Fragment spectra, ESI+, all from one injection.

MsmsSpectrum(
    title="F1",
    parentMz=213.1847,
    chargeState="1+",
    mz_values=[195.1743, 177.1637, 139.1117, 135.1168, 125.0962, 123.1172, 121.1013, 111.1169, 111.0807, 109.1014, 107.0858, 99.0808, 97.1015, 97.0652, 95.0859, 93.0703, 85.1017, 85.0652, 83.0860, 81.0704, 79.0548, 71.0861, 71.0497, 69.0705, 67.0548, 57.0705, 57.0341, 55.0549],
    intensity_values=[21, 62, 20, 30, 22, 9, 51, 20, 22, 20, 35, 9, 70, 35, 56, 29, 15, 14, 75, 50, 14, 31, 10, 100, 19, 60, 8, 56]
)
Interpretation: Composition C13H25O2+; not identified further. Confidence 1.00. RT = 4.2 min.
Peak formulas, by exact mass: 55.0549 = C4H7+; 57.0341 = C3H5O+; 57.0705 = C4H9+; 67.0548 = C5H7+; 69.0705 = C5H9+; 71.0497 = C4H7O+; 71.0861 = C5H11+; 79.0548 = C6H7+; 81.0704 = C6H9+; 83.0860 = C6H11+; 85.0652 = C5H9O+; 85.1017 = C6H13+; 93.0703 = C7H9+; 95.0859 = C7H11+; 97.0652 = C6H9O+; 97.1015 = C7H13+; 99.0808 = C6H11O+; 107.0858 = C8H11+; 109.1014 = C8H13+; 111.0807 = C7H11O+; 111.1169 = C8H15+; 123.1172 = C9H15+; 125.0962 = C8H13O+; 135.1168 = C10H15+; 139.1117 = C9H15O+; 177.1637 = C13H21+; 195.1743 = C13H23O+

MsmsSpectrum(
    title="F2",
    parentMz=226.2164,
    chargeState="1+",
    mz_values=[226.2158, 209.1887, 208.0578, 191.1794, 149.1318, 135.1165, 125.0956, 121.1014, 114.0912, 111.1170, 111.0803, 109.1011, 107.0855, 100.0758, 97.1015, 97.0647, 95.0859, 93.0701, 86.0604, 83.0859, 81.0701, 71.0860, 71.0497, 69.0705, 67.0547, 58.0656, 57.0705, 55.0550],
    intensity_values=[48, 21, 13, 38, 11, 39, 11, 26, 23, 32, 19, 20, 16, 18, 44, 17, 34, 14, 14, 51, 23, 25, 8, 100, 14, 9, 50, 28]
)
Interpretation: Composition C14H28NO+; not identified further. Likely class: Fatty Acyls. Confidence 1.00. RT = 4.1 min.
Peak formulas, by exact mass: 55.0550 = C4H7+; 57.0705 = C4H9+; 58.0656 = C3H8N+; 67.0547 = C5H7+; 69.0705 = C5H9+; 71.0497 = C4H7O+; 71.0860 = C5H11+; 81.0701 = C6H9+; 83.0859 = C6H11+; 86.0604 = C4H8NO+; 93.0701 = C7H9+; 95.0859 = C7H11+; 97.0647 = C6H9O+; 97.1015 = C7H13+; 100.0758 = C5H10NO+; 107.0855 = C8H11+; 109.1011 = C8H13+; 111.0803 = C7H11O+; 111.1170 = C8H15+; 114.0912 = C6H12NO+; 121.1014 = C9H13+; 125.0956 = C8H13O+; 191.1794 = C14H23+; 226.2158 = precursor

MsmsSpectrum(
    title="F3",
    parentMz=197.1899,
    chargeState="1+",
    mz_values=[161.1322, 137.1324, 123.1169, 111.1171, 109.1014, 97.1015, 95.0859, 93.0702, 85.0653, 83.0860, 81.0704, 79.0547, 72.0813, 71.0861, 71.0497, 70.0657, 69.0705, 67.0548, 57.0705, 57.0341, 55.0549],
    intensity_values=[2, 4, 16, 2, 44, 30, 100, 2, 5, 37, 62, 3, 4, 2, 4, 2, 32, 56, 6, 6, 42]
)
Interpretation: Composition C13H25O+; not identified further. Confidence 0.92. RT = 4.1 min.
Peak formulas, by exact mass: 55.0549 = C4H7+; 57.0341 = C3H5O+; 57.0705 = C4H9+; 67.0548 = C5H7+; 69.0705 = C5H9+; 71.0497 = C4H7O+; 81.0704 = C6H9+; 83.0860 = C6H11+; 85.0653 = C5H9O+; 95.0859 = C7H11+; 97.1015 = C7H13+; 109.1014 = C8H13+; 123.1169 = C9H15+

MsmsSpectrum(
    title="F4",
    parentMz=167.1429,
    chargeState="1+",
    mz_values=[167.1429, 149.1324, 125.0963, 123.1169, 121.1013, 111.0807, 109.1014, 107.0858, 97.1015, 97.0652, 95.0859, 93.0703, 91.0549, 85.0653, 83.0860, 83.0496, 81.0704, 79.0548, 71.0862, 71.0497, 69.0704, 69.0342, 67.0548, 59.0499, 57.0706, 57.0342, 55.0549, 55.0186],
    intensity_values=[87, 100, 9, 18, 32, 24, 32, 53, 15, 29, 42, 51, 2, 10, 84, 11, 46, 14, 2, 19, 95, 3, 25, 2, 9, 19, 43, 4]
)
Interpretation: Composition C11H19O+; not identified further. Confidence 1.00. RT = 4.2 min.
Peak formulas, by exact mass: 55.0186 = C3H3O+; 55.0549 = C4H7+; 57.0342 = C3H5O+; 57.0706 = C4H9+; 67.0548 = C5H7+; 69.0704 = C5H9+; 71.0497 = C4H7O+; 79.0548 = C6H7+; 81.0704 = C6H9+; 83.0496 = C5H7O+; 83.0860 = C6H11+; 85.0653 = C5H9O+; 93.0703 = C7H9+; 95.0859 = C7H11+; 97.0652 = C6H9O+; 97.1015 = C7H13+; 107.0858 = C8H11+; 109.1014 = C8H13+; 111.0807 = C7H11O+; 121.1013 = C9H13+; 123.1169 = C9H15+; 125.0963 = C8H13O+; 149.1324 = C11H17+; 167.1429 = precursor

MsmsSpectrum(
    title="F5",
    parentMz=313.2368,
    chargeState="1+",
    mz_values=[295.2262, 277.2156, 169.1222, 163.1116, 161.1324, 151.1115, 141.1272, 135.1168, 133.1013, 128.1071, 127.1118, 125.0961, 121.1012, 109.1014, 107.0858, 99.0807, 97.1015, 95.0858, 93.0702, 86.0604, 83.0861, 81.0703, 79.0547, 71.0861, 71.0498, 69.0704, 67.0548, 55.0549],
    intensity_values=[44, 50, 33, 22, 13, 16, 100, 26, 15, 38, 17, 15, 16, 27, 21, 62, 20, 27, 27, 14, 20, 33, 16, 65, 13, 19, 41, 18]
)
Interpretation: Composition C18H33O4+; not identified further. Confidence 1.00. RT = 4.2 min.
Peak formulas, by exact mass: 55.0549 = C4H7+; 67.0548 = C5H7+; 69.0704 = C5H9+; 71.0498 = C4H7O+; 71.0861 = C5H11+; 79.0547 = C6H7+; 81.0703 = C6H9+; 83.0861 = C6H11+; 93.0702 = C7H9+; 95.0858 = C7H11+; 97.1015 = C7H13+; 99.0807 = C6H11O+; 107.0858 = C8H11+; 109.1014 = C8H13+; 121.1012 = C9H13+; 125.0961 = C8H13O+; 127.1118 = C8H15O+; 133.1013 = C10H13+; 135.1168 = C10H15+; 141.1272 = C9H17O+; 151.1115 = C10H15O+; 161.1324 = C12H17+; 163.1116 = C11H15O+; 169.1222 = C10H17O2+

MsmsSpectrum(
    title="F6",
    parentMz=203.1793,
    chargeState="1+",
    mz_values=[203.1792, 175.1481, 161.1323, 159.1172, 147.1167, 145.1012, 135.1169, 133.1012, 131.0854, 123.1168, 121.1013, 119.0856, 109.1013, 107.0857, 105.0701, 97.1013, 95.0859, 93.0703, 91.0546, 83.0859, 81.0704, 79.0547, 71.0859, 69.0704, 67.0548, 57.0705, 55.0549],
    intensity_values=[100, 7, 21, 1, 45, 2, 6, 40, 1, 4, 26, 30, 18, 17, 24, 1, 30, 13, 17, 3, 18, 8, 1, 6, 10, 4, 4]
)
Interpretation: Composition C15H23+; not identified further. Confidence 1.00. RT = 4.1 min.
Peak formulas, by exact mass: 55.0549 = C4H7+; 57.0705 = C4H9+; 67.0548 = C5H7+; 69.0704 = C5H9+; 79.0547 = C6H7+; 81.0704 = C6H9+; 83.0859 = C6H11+; 91.0546 = C7H7+; 93.0703 = C7H9+; 95.0859 = C7H11+; 105.0701 = C8H9+; 107.0857 = C8H11+; 109.1013 = C8H13+; 119.0856 = C9H11+; 121.1013 = C9H13+; 123.1168 = C9H15+; 133.1012 = C10H13+; 135.1169 = C10H15+; 147.1167 = C11H15+; 161.1323 = C12H17+; 175.1481 = C13H19+; 203.1792 = precursor

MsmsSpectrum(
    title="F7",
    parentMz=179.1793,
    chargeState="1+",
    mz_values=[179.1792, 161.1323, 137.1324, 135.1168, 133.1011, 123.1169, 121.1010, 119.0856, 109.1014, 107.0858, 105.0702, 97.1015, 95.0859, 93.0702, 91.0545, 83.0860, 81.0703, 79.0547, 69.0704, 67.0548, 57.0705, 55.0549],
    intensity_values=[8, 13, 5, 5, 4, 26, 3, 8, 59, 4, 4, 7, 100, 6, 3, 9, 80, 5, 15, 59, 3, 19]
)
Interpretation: Composition C13H23+; not identified further. Confidence 1.00. RT = 4.1 min.
Peak formulas, by exact mass: 55.0549 = C4H7+; 67.0548 = C5H7+; 69.0704 = C5H9+; 79.0547 = C6H7+; 81.0703 = C6H9+; 83.0860 = C6H11+; 93.0702 = C7H9+; 95.0859 = C7H11+; 97.1015 = C7H13+; 109.1014 = C8H13+; 123.1169 = C9H15+; 135.1168 = C10H15+; 137.1324 = C10H17+; 179.1792 = precursor

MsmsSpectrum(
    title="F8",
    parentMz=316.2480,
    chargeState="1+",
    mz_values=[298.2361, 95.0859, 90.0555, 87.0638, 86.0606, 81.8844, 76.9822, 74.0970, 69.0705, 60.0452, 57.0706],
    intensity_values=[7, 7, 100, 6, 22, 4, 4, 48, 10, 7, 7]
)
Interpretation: Composition C17H34NO4+; not identified further. Likely class: Carboxylic acids and derivatives. Confidence 0.99. RT = 4.2 min.
Peak formulas, by exact mass: 57.0706 = C4H9+; 60.0452 = C2H6NO+; 69.0705 = C5H9+; 74.0970 = C4H12N+; 86.0606 = C4H8NO+; 90.0555 = C3H8NO2+; 95.0859 = C7H11+

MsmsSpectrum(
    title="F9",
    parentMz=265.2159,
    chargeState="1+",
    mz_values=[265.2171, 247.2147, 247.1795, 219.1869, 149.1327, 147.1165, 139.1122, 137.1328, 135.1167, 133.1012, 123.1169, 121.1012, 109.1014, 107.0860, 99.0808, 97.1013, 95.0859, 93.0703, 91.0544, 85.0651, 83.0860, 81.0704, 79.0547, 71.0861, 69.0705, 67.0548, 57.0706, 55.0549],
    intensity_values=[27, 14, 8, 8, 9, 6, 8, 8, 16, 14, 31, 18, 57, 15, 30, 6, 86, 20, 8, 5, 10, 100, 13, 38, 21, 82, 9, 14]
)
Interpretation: Composition C17H29O2+; not identified further. Likely class: Fatty Acyls. Confidence 1.00. RT = 4.2 min.
Peak formulas, by exact mass: 55.0549 = C4H7+; 57.0706 = C4H9+; 67.0548 = C5H7+; 69.0705 = C5H9+; 71.0861 = C5H11+; 79.0547 = C6H7+; 81.0704 = C6H9+; 83.0860 = C6H11+; 85.0651 = C5H9O+; 91.0544 = C7H7+; 93.0703 = C7H9+; 95.0859 = C7H11+; 97.1013 = C7H13+; 99.0808 = C6H11O+; 107.0860 = C8H11+; 109.1014 = C8H13+; 121.1012 = C9H13+; 123.1169 = C9H15+; 133.1012 = C10H13+; 135.1167 = C10H15+; 137.1328 = C10H17+; 139.1122 = C9H15O+; 147.1165 = C11H15+; 149.1327 = C11H17+; 265.2171 = precursor

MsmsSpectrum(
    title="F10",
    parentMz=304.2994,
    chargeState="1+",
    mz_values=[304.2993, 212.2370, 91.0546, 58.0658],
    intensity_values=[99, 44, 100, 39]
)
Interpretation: [M]+ of C21H38N: Benzododecinium, CCCCCCCCCCCC[N+](C)(C)Cc1ccccc1, or an isomer much like it. Likely class: Benzene and substituted derivatives. Confidence 0.97. RT = 4.2 min.
Possible structures for C21H38N [M]+ (probability): Benzododecinium, CCCCCCCCCCCC[N+](C)(C)Cc1ccccc1, p=97%; other, p=3%
Peak formulas, by exact mass: 58.0658 = C3H8N+; 91.0546 = C7H7+; 212.2370 = C14H30N+; 304.2993 = precursor

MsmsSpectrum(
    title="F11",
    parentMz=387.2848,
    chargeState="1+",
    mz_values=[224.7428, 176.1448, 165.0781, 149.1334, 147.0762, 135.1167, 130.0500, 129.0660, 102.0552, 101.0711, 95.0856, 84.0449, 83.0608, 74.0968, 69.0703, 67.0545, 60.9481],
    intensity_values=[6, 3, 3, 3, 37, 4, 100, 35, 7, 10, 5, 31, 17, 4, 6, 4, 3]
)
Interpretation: Ion C20H39N2O5+, likely [M+H]+ of C20H38N2O5; structure open. Likely class: Carboxylic acids and derivatives. Confidence 0.98. RT = 4.0 min.
Peak formulas, by exact mass: 67.0545 = C5H7+; 69.0703 = C5H9+; 74.0968 = C4H12N+; 83.0608 = C4H7N2+; 84.0449 = C4H6NO+; 95.0856 = C7H11+; 101.0711 = C4H9N2O+; 102.0552 = C4H8NO2+; 129.0660 = C5H9N2O2+; 130.0500 = C5H8NO3+; 147.0762 = C5H11N2O3+

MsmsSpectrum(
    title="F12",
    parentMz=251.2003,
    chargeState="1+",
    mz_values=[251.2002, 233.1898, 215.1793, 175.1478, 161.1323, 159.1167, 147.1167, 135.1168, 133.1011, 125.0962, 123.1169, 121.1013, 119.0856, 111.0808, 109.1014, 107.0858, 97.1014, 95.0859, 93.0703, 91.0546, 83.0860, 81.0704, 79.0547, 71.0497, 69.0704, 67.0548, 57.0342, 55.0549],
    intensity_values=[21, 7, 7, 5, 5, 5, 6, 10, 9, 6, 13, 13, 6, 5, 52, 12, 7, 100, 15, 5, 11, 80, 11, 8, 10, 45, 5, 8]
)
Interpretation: Composition C16H27O2+; not identified further. Likely class: Fatty Acyls. Confidence 1.00. RT = 4.1 min.
Peak formulas, by exact mass: 55.0549 = C4H7+; 57.0342 = C3H5O+; 67.0548 = C5H7+; 69.0704 = C5H9+; 71.0497 = C4H7O+; 79.0547 = C6H7+; 81.0704 = C6H9+; 83.0860 = C6H11+; 91.0546 = C7H7+; 93.0703 = C7H9+; 95.0859 = C7H11+; 97.1014 = C7H13+; 107.0858 = C8H11+; 109.1014 = C8H13+; 111.0808 = C7H11O+; 119.0856 = C9H11+; 121.1013 = C9H13+; 123.1169 = C9H15+; 125.0962 = C8H13O+; 133.1011 = C10H13+; 135.1168 = C10H15+; 147.1167 = C11H15+; 161.1323 = C12H17+; 175.1478 = C13H19+; 215.1793 = C16H23+; 233.1898 = C16H25O+; 251.2002 = precursor

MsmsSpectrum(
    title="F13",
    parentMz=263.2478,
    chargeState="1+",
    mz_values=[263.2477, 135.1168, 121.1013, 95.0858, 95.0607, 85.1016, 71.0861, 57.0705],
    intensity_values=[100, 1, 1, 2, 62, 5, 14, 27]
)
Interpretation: Composition C17H31N2+; not identified further. Confidence 0.98. RT = 4.0 min.
Peak formulas, by exact mass: 57.0705 = C4H9+; 71.0861 = C5H11+; 85.1016 = C6H13+; 95.0607 = C5H7N2+; 263.2477 = precursor

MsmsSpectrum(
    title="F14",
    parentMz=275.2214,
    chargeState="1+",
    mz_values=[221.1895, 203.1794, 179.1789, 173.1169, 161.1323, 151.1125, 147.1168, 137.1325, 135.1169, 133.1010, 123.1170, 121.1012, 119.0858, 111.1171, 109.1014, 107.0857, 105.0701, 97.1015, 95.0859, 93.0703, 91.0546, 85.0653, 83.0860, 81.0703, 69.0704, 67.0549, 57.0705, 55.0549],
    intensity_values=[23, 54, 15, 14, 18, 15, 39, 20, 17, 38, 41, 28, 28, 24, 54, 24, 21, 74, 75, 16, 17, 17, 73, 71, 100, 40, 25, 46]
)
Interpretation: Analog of 12-Hydroxy lauric acid (O=C(O)CCCCCCCCCCCO); mass difference +58.0419, +C3H6O. So [M+H]+ of C15H30O4. The scaffold is a hypothesis. RT = 4.1 min.
Peak formulas, by exact mass: 55.0549 = C4H7+; 57.0705 = C4H9+; 67.0549 = C5H7+; 69.0704 = C5H9+; 81.0703 = C6H9+; 83.0860 = C6H11+; 85.0653 = C5H9O+; 93.0703 = C7H9+; 95.0859 = C7H11+; 97.1015 = C7H13+; 107.0857 = C8H11+; 109.1014 = C8H13+; 111.1171 = C8H15+; 121.1012 = C9H13+; 123.1170 = C9H15+; 135.1169 = C10H15+; 151.1125 = C10H15O+; 173.1169 = C9H17O3+; 221.1895 = C15H25O+

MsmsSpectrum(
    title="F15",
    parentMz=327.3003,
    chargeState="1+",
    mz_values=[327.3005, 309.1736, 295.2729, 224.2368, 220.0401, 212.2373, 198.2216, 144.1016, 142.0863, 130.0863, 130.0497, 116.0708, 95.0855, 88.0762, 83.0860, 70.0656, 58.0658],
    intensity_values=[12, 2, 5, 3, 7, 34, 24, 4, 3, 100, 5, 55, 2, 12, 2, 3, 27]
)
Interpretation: Composition C19H39N2O2+; not identified further. Likely class: Carboxylic acids and derivatives. Confidence 0.96. RT = 4.2 min.
Peak formulas, by exact mass: 58.0658 = C3H8N+; 88.0762 = C4H10NO+; 116.0708 = C5H10NO2+; 130.0863 = C6H12NO2+; 144.1016 = C7H14NO2+; 198.2216 = C13H28N+; 212.2373 = C14H30N+; 327.3005 = precursor

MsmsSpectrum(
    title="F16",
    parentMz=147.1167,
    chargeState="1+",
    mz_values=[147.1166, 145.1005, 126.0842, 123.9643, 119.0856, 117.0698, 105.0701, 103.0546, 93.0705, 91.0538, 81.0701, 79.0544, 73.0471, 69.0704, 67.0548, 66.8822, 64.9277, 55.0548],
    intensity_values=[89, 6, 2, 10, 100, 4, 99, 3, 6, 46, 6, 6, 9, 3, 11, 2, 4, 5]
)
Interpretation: Composition C11H15+; not identified further. Confidence 1.00. RT = 4.1 min.
Peak formulas, by exact mass: 55.0548 = C4H7+; 67.0548 = C5H7+; 79.0544 = C6H7+; 81.0701 = C6H9+; 91.0538 = C7H7+; 93.0705 = C7H9+; 105.0701 = C8H9+; 117.0698 = C9H9+; 119.0856 = C9H11+; 147.1166 = precursor

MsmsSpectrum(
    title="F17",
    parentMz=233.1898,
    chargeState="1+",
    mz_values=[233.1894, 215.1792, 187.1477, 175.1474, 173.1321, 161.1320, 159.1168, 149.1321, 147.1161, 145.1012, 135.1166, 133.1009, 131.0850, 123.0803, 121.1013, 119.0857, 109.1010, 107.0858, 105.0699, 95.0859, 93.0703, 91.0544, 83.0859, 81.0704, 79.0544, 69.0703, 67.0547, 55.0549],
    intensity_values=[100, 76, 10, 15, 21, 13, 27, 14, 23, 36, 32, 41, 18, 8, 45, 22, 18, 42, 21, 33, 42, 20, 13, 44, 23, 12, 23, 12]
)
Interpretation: Composition C16H25O+; not identified further. Confidence 1.00. RT = 4.1 min.
Peak formulas, by exact mass: 55.0549 = C4H7+; 67.0547 = C5H7+; 69.0703 = C5H9+; 79.0544 = C6H7+; 81.0704 = C6H9+; 83.0859 = C6H11+; 91.0544 = C7H7+; 93.0703 = C7H9+; 95.0859 = C7H11+; 105.0699 = C8H9+; 107.0858 = C8H11+; 109.1010 = C8H13+; 119.0857 = C9H11+; 121.1013 = C9H13+; 123.0803 = C8H11O+; 131.0850 = C10H11+; 133.1009 = C10H13+; 135.1166 = C10H15+; 145.1012 = C11H13+; 149.1321 = C11H17+; 159.1168 = C12H15+; 161.1320 = C12H17+; 173.1321 = C13H17+; 187.1477 = C14H19+; 215.1792 = C16H23+; 233.1894 = precursor

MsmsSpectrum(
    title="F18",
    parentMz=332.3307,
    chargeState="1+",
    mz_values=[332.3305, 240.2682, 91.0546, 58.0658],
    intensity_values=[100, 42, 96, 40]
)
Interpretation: [M]+ of C23H42N: Benzyl-dimethyl-tetradecylammonium, CCCCCCCCCCCCCC[N+](C)(C)Cc1ccccc1, or an isomer much like it. Likely class: Benzene and substituted derivatives. Confidence 0.97. RT = 4.1 min.
Possible structures for C23H42N [M]+ (probability): Benzyl-dimethyl-tetradecylammonium, CCCCCCCCCCCCCC[N+](C)(C)Cc1ccccc1, p=97%; other, p=3%
Peak formulas, by exact mass: 58.0658 = C3H8N+; 91.0546 = C7H7+; 240.2682 = C16H34N+; 332.3305 = precursor

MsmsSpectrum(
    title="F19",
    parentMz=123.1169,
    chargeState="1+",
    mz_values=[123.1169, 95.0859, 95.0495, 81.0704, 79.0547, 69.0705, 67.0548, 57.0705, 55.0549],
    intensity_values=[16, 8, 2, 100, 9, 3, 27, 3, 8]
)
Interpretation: Composition C9H15+; not identified further. Confidence 1.00. RT = 4.1 min.
Peak formulas, by exact mass: 55.0549 = C4H7+; 67.0548 = C5H7+; 79.0547 = C6H7+; 81.0704 = C6H9+; 95.0859 = C7H11+; 123.1169 = precursor

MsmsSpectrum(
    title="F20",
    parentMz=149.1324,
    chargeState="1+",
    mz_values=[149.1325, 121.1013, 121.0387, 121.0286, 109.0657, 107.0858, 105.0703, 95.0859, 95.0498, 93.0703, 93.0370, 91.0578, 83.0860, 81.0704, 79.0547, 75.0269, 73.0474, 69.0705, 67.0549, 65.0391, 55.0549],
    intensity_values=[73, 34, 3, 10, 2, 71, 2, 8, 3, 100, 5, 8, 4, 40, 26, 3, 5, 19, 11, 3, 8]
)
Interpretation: Composition C11H17+; not identified further. Possibly formed in the source. Confidence 1.00. RT = 4.3 min.
Peak formulas, by exact mass: 55.0549 = C4H7+; 67.0549 = C5H7+; 69.0705 = C5H9+; 79.0547 = C6H7+; 81.0704 = C6H9+; 93.0703 = C7H9+; 95.0859 = C7H11+; 107.0858 = C8H11+; 121.1013 = C9H13+; 149.1325 = precursor

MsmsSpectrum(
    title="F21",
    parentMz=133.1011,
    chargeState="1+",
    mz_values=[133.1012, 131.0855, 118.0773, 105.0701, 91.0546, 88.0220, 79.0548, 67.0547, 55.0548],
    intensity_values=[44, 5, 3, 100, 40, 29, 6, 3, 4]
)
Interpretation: Composition C10H13+; not identified further. Confidence 1.00. RT = 4.1 min.
Peak formulas, by exact mass: 55.0548 = C4H7+; 79.0548 = C6H7+; 91.0546 = C7H7+; 105.0701 = C8H9+; 133.1012 = precursor

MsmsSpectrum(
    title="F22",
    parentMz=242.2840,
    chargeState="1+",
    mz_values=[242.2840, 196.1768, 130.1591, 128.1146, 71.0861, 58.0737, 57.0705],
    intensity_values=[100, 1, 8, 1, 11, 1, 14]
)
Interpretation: Composition C16H36N+; not identified further. Likely class: Organonitrogen compounds. Confidence 1.00. RT = 4.3 min.
Peak formulas, by exact mass: 57.0705 = C4H9+; 71.0861 = C5H11+; 130.1591 = C8H20N+; 242.2840 = precursor

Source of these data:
Organism or sample type: Streptomyces sp.
Mass spectrometer: Q Exactive HF
Project: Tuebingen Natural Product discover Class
